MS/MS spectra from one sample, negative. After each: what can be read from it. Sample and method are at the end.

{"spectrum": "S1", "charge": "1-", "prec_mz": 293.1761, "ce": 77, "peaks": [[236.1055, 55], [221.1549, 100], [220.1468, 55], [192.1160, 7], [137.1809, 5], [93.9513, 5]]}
Formula only (level 4): ion C17H25O4-; adduct uncertain. RT = 5.5 min

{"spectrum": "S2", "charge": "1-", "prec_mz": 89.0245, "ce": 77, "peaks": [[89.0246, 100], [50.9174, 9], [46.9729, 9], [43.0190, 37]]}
Composition C3H5O3-; not identified further. RT = 5.5 min

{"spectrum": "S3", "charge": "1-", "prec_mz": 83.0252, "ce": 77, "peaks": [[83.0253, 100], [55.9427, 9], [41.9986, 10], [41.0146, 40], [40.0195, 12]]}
Composition C3H3N2O-; not identified further. RT = 5.6 min

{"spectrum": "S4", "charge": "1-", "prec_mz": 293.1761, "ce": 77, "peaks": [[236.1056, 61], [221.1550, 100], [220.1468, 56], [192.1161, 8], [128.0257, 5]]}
The ion is best explained as C17H25O4-. RT = 5.6 min

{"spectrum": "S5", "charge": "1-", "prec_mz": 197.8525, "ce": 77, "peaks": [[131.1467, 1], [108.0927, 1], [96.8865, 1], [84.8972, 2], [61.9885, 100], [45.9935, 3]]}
Unknown. RT = 5.6 min

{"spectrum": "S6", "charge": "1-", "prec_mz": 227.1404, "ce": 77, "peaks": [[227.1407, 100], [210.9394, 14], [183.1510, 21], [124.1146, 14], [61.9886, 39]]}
Composition C11H19N2O3-; not identified further. RT = 5.6 min

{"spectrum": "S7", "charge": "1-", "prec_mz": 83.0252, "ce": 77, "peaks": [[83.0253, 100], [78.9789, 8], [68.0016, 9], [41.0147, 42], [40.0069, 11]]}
Ion C3H3N2O-, likely [M-H]- of C3H4N2O; structure open. RT = 5.7 min.
Possible structures for C3H4N2O [M-H]- (probability): N-cyanoacetamide, CC(=O)NC#N (0.43); not listed (0.57)

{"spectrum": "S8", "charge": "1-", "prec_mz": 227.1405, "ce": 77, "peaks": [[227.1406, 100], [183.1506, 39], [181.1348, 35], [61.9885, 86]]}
Composition C11H19N2O3-; not identified further. RT = 5.7 min

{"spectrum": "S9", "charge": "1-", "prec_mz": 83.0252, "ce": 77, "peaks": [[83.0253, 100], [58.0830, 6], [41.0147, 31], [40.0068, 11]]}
Composition C3H3N2O-; not identified further. RT = 6.0 min.
Possible structures for C3H4N2O [M-H]- (probability): 1,3-Dihydroimidazol-2-one, O=c1[nH]cc[nH]1 (0.30); Cyanoacetamide, N#CCC(N)=O (0.06); 4H-1,3-oxazol-5-imine, N=C1CN=CO1 (0.04); not listed (0.60)

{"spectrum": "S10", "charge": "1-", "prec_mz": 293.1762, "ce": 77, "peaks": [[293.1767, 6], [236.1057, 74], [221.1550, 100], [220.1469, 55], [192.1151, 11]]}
Ion C17H25O4-, likely [M-H]- of C17H26O4; structure open. RT = 6.0 min.
Possible structures for C17H26O4 [M-H]- (probability): CC(C)(C)C1=CC(O)(CCC(=O)O)C=C(C(C)(C)C)C1=O (0.36); CCOC(=O)C1=CC(O)(C(C)(C)C)C(=O)C(C(C)(C)C)=C1 (0.04); (3,5-ditert-butyl-4-hydroxyphenyl) 3-hydroxypropanoate, CC(C)(C)c1cc(OC(=O)CCO)cc(C(C)(C)C)c1O (0.04); not listed (0.56)

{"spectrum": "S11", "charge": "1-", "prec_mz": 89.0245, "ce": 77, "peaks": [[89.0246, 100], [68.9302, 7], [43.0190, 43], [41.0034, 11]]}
Composition C3H5O3-; not identified further. RT = 6.0 min

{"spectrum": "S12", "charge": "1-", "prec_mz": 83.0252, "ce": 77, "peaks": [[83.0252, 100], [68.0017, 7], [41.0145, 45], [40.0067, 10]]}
Ion C3H3N2O-, likely [M-H]- of C3H4N2O; structure open. RT = 6.1 min.
Possible structures for C3H4N2O [M-H]- (probability): N-cyanoacetamide, CC(=O)NC#N (0.43); not listed (0.57)

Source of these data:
Organism: Escherichia coli
MS platform: Thermo Orbitrap Exploris 240
Time: 4 h
Dose: 4x MIC
Material: bacterial cell pellet
Strain: clinical isolate
Title: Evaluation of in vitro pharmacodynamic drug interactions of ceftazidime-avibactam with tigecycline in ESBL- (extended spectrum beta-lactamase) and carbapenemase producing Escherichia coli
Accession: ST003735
